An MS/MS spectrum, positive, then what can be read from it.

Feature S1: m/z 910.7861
575.5032 6 C37H67O4+
589.5200 16 C38H69O4+
599.5026 61 C39H67O4+
601.5184 100 C39H69O4+
603.5323 5 C39H71O4+
611.5037 5 C40H67O4+
881.7607 13 C57H101O6+ loss of CH3N
892.8492 5
893.7601 7 C58H101O6+ loss of NH3
910.7896 98 precursor
Result: Best ion formula, uncertain: C58H104NO6+. Elutes at 10.3 min.

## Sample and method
Organism or sample type: Mus musculus
Treatment: maternal Western diet plus BPA
Time: 10 months
Material: plasma
Study: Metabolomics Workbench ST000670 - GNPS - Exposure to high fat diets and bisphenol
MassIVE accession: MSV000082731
